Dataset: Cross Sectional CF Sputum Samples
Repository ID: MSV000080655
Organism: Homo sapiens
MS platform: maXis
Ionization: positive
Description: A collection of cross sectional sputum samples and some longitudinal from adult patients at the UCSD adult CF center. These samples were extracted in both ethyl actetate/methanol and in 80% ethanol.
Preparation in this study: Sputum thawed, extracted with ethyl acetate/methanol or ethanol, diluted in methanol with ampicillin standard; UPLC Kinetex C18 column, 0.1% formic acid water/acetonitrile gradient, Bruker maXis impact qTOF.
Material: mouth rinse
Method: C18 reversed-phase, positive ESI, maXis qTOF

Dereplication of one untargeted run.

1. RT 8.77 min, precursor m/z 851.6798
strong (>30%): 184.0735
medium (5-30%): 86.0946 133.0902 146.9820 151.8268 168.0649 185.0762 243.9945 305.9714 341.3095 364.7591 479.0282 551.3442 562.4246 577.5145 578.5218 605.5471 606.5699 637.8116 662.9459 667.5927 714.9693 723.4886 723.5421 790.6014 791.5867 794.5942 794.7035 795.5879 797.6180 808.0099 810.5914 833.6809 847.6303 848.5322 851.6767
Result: Unknown.

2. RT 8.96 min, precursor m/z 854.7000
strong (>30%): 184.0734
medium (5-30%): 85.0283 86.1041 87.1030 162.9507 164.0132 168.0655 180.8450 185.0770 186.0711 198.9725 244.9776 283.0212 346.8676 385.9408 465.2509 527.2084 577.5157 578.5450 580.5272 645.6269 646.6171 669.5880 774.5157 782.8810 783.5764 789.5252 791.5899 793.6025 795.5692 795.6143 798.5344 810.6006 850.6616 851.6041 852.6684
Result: ether phosphatidylcholine; PC O-42:3; C50H96NO7P; [M+H]+.
Peaks: m/z 645.6269 C40H86O3P+; m/z 580.5272 C36H70NO4+; m/z 577.5157 C37H69O4+; m/z 168.0655 C8H10NO3+; m/z 85.0283 C4H5O2+

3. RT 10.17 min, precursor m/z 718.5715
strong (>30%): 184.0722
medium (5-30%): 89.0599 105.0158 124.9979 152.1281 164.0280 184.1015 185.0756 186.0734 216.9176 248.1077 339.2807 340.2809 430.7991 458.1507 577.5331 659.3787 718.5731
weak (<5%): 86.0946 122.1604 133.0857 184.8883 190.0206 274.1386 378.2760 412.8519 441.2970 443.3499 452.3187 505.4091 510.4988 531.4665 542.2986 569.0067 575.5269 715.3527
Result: Lipid: PC O-32:1 (C40H80NO7P, [M+H]+).
Peaks: m/z 718.5731 C40H81NO7P+ (precursor); m/z 577.5331 C34H74O4P+; m/z 441.2970 C21H46O7P+; m/z 378.2760 C19H41NO4P+

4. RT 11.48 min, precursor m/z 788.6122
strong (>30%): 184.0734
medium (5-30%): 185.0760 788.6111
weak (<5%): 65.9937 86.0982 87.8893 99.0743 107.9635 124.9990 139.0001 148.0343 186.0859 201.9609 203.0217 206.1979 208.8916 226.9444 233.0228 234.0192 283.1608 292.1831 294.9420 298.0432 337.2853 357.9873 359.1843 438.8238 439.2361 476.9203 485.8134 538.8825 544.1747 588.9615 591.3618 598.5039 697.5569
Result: phosphatidylcholine; PC 36:1; C44H86NO8P; [M+H]+.

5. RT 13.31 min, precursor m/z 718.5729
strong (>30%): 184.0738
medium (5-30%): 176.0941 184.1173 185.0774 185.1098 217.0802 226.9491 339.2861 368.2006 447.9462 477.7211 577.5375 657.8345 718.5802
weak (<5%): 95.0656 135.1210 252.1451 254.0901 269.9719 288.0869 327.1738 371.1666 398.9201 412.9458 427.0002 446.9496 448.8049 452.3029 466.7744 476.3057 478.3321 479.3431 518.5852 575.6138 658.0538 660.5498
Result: ether phosphatidylcholine; PC O-32:1; C40H80NO7P; [M+H]+.
